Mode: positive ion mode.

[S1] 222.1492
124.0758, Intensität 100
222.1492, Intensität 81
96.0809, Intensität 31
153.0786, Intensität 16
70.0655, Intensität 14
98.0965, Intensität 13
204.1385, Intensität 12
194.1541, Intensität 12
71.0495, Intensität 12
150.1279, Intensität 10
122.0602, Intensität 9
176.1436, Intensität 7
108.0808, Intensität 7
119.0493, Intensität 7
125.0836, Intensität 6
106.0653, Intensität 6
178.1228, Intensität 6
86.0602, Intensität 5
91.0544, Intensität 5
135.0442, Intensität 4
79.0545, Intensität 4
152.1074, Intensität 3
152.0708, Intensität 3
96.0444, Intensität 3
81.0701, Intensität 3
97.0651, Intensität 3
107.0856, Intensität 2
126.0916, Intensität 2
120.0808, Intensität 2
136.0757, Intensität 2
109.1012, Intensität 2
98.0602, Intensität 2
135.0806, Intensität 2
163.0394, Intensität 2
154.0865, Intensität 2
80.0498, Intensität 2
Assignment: The ion is C13H20NO2+. Estimated probability 0.98. Observed at 9.3 min.
Annotated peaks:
- m/z 70.0655 C4H8N+ loss of C9H12O2
- m/z 71.0495 C4H7O+ loss of C9H13NO
- m/z 86.0602 C4H8NO+ loss of C9H12O
- m/z 91.0544 C7H7+ loss of C6H13NO2
- m/z 96.0809 C6H10N+ loss of C7H10O2
- m/z 98.0965 C6H12N+ loss of C7H8O2
- m/z 106.0653 C7H8N+ loss of C6H12O2
- m/z 108.0808 C7H10N+ loss of C6H10O2
- m/z 119.0493 C8H7O+ loss of C5H13NO
- m/z 122.0602 C7H8NO+ loss of C6H12O
- m/z 124.0758 C7H10NO+ loss of C6H10O
- m/z 150.1279 C10H16N+ loss of C3H4O2
- m/z 153.0786 C8H11NO2+•
- m/z 176.1436 C12H18N+ loss of CH2O2
- m/z 178.1228 C11H16NO+ loss of C2H4O
- m/z 194.1541 C12H20NO+ loss of CO
- m/z 204.1385 C13H18NO+ loss of H2O
- m/z 222.1492 C13H20NO2+ (precursor)

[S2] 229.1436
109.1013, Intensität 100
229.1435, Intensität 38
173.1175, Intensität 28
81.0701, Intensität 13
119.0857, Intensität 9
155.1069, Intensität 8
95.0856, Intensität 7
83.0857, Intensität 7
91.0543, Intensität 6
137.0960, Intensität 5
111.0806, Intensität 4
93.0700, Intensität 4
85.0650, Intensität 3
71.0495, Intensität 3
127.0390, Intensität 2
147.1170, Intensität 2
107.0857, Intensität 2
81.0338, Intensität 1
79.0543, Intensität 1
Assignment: Ion C12H21O4+, likely [M+H]+ of C12H20O4; structure open. Estimated probability 0.92. Observed at 9.3 min.
Annotated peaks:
- m/z 81.0701 C6H9+ loss of C6H12O4
- m/z 83.0857 C6H11+ loss of C6H10O4
- m/z 91.0543 C7H7+ loss of C5H14O4
- m/z 95.0856 C7H11+ loss of C5H10O4
- m/z 109.1013 C8H13+ loss of C4H8O4
- m/z 119.0857 C9H11+ loss of C3H10O4
- m/z 137.0960 C9H13O+ loss of C3H8O3
- m/z 155.1069 C9H15O2+ loss of C3H6O2
- m/z 173.1175 C9H17O3+ loss of C3H4O
- m/z 229.1435 C12H21O4+ (precursor)

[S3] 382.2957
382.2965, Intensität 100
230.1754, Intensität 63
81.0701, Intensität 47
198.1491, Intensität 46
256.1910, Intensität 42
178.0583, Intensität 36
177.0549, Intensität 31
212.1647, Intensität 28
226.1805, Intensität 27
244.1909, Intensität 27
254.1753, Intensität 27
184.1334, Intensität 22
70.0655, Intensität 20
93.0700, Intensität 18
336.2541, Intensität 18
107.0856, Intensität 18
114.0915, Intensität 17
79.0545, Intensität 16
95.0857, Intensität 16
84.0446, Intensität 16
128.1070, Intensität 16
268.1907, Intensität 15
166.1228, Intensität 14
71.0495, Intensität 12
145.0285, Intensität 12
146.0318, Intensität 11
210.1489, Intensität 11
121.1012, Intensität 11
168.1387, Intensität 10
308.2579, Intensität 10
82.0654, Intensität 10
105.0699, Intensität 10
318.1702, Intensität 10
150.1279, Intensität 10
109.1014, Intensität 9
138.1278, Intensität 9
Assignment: The ion is C22H40NO4+. Estimated probability 0.98. Observed at 9.3 min.
Annotated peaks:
- m/z 70.0655 C4H8N+
- m/z 71.0495 C4H7O+
- m/z 79.0545 C6H7+
- m/z 81.0701 C6H9+
- m/z 82.0654 C5H8N+
- m/z 84.0446 C4H6NO+
- m/z 93.0700 C7H9+
- m/z 95.0857 C7H11+
- m/z 105.0699 C8H9+
- m/z 107.0856 C8H11+
- m/z 109.1014 C8H13+
- m/z 114.0915 C6H12NO+
- m/z 121.1012 C9H13+
- m/z 128.1070 C7H14NO+
- m/z 138.1278 C9H16N+
- m/z 145.0285 C9H5O2+
- m/z 150.1279 C10H16N+
- m/z 166.1228 C10H16NO+
- m/z 168.1387 C10H18NO+
- m/z 177.0549 C10H9O3+
- m/z 184.1334 C10H18NO2+ loss of C12H22O2
- m/z 198.1491 C11H20NO2+ loss of C11H20O2
- m/z 210.1489 C12H20NO2+ loss of C10H20O2
- m/z 212.1647 C12H22NO2+ loss of C10H18O2
- m/z 226.1805 C13H24NO2+ loss of C9H16O2
- m/z 230.1754 C12H24NO3+ loss of C10H16O
- m/z 244.1909 C13H26NO3+ loss of C9H14O
- m/z 254.1753 C14H24NO3+ loss of C8H16O
- m/z 256.1910 C14H26NO3+ loss of C8H14O
- m/z 268.1907 C15H26NO3+ loss of C7H14O
- m/z 308.2579 C19H34NO2+ loss of C3H6O2
- m/z 336.2541 C20H34NO3+ loss of C2H6O
- m/z 382.2965 C22H40NO4+ (precursor)

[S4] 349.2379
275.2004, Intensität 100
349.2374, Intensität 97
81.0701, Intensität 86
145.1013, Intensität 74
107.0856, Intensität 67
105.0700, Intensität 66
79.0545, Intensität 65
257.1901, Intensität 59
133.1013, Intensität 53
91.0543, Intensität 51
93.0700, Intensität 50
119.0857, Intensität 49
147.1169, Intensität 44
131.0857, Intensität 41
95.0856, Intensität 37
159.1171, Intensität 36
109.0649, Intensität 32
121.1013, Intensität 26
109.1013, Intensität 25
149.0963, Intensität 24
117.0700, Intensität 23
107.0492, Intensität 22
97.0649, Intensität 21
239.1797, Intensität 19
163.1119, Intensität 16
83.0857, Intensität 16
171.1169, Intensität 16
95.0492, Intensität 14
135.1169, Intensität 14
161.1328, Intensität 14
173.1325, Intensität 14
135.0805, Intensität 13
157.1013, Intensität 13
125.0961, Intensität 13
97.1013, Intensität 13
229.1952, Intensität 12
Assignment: The ion is C21H33O4+. Estimated probability 1.00. Observed at 9.3 min.
Annotated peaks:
- m/z 79.0545 C6H7+
- m/z 81.0701 C6H9+
- m/z 83.0857 C6H11+
- m/z 91.0543 C7H7+
- m/z 93.0700 C7H9+
- m/z 95.0492 C6H7O+
- m/z 95.0856 C7H11+
- m/z 97.0649 C6H9O+
- m/z 97.1013 C7H13+
- m/z 105.0700 C8H9+
- m/z 107.0492 C7H7O+
- m/z 107.0856 C8H11+
- m/z 109.0649 C7H9O+
- m/z 109.1013 C8H13+
- m/z 117.0700 C9H9+
- m/z 119.0857 C9H11+
- m/z 121.1013 C9H13+
- m/z 125.0961 C8H13O+
- m/z 131.0857 C10H11+
- m/z 133.1013 C10H13+
- m/z 135.0805 C9H11O+
- m/z 135.1169 C10H15+
- m/z 145.1013 C11H13+
- m/z 147.1169 C11H15+
- m/z 149.0963 C10H13O+
- m/z 157.1013 C12H13+ loss of C9H20O4
- m/z 159.1171 C12H15+ loss of C9H18O4
- m/z 161.1328 C12H17+ loss of C9H16O4
- m/z 163.1119 C11H15O+ loss of C10H18O3
- m/z 171.1169 C13H15+ loss of C8H18O4
- m/z 173.1325 C13H17+ loss of C8H16O4
- m/z 229.1952 C17H25+ loss of C4H8O4
- m/z 239.1797 C18H23+ loss of C3H10O4
- m/z 257.1901 C18H25O+ loss of C3H8O3
- m/z 275.2004 C18H27O2+ loss of C3H6O2
- m/z 349.2374 C21H33O4+ (precursor)

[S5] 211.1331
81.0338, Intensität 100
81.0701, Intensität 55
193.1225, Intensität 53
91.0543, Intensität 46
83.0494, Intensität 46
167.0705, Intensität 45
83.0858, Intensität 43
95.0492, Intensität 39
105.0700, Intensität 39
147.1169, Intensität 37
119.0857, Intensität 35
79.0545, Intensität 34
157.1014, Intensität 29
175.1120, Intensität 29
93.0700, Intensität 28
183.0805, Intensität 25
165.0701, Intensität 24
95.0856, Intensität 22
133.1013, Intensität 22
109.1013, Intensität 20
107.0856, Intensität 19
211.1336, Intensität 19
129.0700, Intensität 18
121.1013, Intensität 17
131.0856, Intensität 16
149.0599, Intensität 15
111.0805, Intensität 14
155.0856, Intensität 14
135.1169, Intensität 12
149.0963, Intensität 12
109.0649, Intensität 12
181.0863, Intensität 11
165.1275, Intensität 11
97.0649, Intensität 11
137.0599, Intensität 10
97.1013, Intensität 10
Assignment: Ion C12H19O3+, likely [M+H]+ of C12H18O3; structure open. Estimated probability 0.86. Observed at 9.3 min.
Annotated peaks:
- m/z 79.0545 C6H7+ loss of C6H12O3
- m/z 81.0338 C5H5O+ loss of C7H14O2
- m/z 81.0701 C6H9+ loss of C6H10O3
- m/z 83.0494 C5H7O+ loss of C7H12O2
- m/z 83.0858 C6H11+ loss of C6H8O3
- m/z 91.0543 C7H7+ loss of C5H12O3
- m/z 93.0700 C7H9+ loss of C5H10O3
- m/z 95.0492 C6H7O+ loss of C6H12O2
- m/z 95.0856 C7H11+ loss of C5H8O3
- m/z 97.0649 C6H9O+ loss of C6H10O2
- m/z 97.1013 C7H13+ loss of C5H6O3
- m/z 105.0700 C8H9+ loss of C4H10O3
- m/z 107.0856 C8H11+ loss of C4H8O3
- m/z 109.0649 C7H9O+ loss of C5H10O2
- m/z 109.1013 C8H13+ loss of C4H6O3
- m/z 111.0805 C7H11O+ loss of C5H8O2
- m/z 119.0857 C9H11+ loss of C3H8O3
- m/z 121.1013 C9H13+ loss of C3H6O3
- m/z 129.0700 C10H9+ loss of C2H10O3
- m/z 131.0856 C10H11+ loss of C2H8O3
- m/z 133.1013 C10H13+ loss of C2H6O3
- m/z 135.1169 C10H15+ loss of C2H4O3
- m/z 137.0599 C8H9O2+ loss of C4H10O
- m/z 147.1169 C11H15+ loss of CH2O2 + H2O
- m/z 149.0599 C9H9O2+ loss of C3H10O
- m/z 149.0963 C10H13O+ loss of C2H6O2
- m/z 157.1014 C12H13+ loss of 3 H2O
- m/z 165.1275 C11H17O+ loss of CH2O2
- m/z 167.0705 C9H11O3+ loss of C3H8
- m/z 175.1120 C12H15O+ loss of 2 H2O
- m/z 181.0863 C10H13O3+ loss of C2H6
- m/z 193.1225 C12H17O2+ loss of H2O
- m/z 211.1336 C12H19O3+ (precursor)

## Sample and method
Organism listed for the study: Solanum lycopersicum
Instrument: Q Exactive
Extract: methanol-water (1:1)
Material: soil
Method: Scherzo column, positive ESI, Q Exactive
Data set: Tomato Endophyte Positive Mode
MassIVE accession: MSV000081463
